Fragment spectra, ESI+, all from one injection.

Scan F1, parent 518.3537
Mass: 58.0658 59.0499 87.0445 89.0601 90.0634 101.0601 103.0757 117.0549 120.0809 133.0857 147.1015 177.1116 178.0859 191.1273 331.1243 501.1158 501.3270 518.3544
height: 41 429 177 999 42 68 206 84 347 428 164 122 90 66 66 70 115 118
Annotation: Ion formula C23H52NO11+; adduct and structure open. Observed at 1.8 min.
Fragment ions: 59.0499 C3H7O+ | 87.0445 C4H7O2+ | 89.0601 C4H9O2+ | 101.0601 C5H9O2+ | 103.0757 C5H11O2+ | 117.0549 C5H9O3+ | 133.0857 C6H13O3+ | 147.1015 C7H15O3+ | 177.1116 C8H17O4+ | 178.0859 C10H12NO2+ | 501.3270 C23H49O11+ (loss of NH3) | 518.3544 precursor

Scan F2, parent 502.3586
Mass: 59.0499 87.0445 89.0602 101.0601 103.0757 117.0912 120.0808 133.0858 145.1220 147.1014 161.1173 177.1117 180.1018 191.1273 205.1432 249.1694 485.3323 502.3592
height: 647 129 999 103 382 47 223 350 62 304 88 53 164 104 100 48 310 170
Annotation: Ion formula C23H52NO10+; adduct and structure open. Observed at 1.9 min.
Fragment ions: 59.0499 C3H7O+ | 87.0445 C4H7O2+ | 89.0602 C4H9O2+ | 101.0601 C5H9O2+ | 103.0757 C5H11O2+ | 117.0912 C6H13O2+ | 133.0858 C6H13O3+ | 145.1220 C8H17O2+ | 147.1014 C7H15O3+ | 161.1173 C8H17O3+ | 177.1117 C8H17O4+ | 180.1018 C10H14NO2+ | 191.1273 C9H19O4+ | 205.1432 C10H21O4+ | 249.1694 C12H25O5+ | 485.3323 C23H49O10+ (loss of NH3) | 502.3592 precursor

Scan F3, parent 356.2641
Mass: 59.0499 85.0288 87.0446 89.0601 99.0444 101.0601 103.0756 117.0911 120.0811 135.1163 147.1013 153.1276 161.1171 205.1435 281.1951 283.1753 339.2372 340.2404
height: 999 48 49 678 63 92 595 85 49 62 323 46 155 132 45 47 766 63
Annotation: Ion C16H38NO7+, likely [M+NH4]+ of C16H34O7; structure open. Likely class: Organooxygen compounds. Observed at 1.8 min.
Fragment ions: 59.0499 C3H7O+ | 85.0288 C4H5O2+ | 87.0446 C4H7O2+ | 89.0601 C4H9O2+ | 99.0444 C5H7O2+ | 101.0601 C5H9O2+ | 103.0756 C5H11O2+ | 117.0911 C6H13O2+ | 135.1163 C10H15+ | 147.1013 C7H15O3+ | 153.1276 C10H17O+ | 161.1171 C8H17O3+ | 283.1753 C12H27O7+ (loss of C4H11N)

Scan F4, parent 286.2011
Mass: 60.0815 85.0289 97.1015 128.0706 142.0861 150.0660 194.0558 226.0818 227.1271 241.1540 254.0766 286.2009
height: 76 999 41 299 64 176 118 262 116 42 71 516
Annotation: [M+H]+ of CAR 8:1, C15H27NO4 (rule-based lipid annotation). Double-bond position and branching are not determined. Observed at 1.8 min.
Fragment ions: 60.0815 C3H10N+ | 85.0289 C4H5O2+ | 97.1015 C7H13+ | 128.0706 C6H10NO2+ | 142.0861 C7H12NO2+ | 286.2009 precursor

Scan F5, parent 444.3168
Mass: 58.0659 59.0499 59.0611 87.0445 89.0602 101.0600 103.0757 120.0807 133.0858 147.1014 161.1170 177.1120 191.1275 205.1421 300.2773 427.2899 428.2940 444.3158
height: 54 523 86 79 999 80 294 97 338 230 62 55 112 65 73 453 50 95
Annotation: Ion C20H46NO9+, likely [M+NH4]+ of C20H42O9; structure open. Observed at 1.8 min.
Fragment ions: 59.0499 C3H7O+ | 87.0445 C4H7O2+ | 89.0602 C4H9O2+ | 101.0600 C5H9O2+ | 103.0757 C5H11O2+ | 133.0858 C6H13O3+ | 147.1014 C7H15O3+ | 161.1170 C8H17O3+ | 177.1120 C8H17O4+ | 191.1275 C9H19O4+ | 427.2899 C20H43O9+ (loss of NH3) | 444.3158 precursor

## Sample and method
Organism: Homo sapiens
Instrument: Q-Exactive MS
Study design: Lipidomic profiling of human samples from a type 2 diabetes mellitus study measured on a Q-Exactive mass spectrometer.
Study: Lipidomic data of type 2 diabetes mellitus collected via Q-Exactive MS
Tags: metabolomics
Accession: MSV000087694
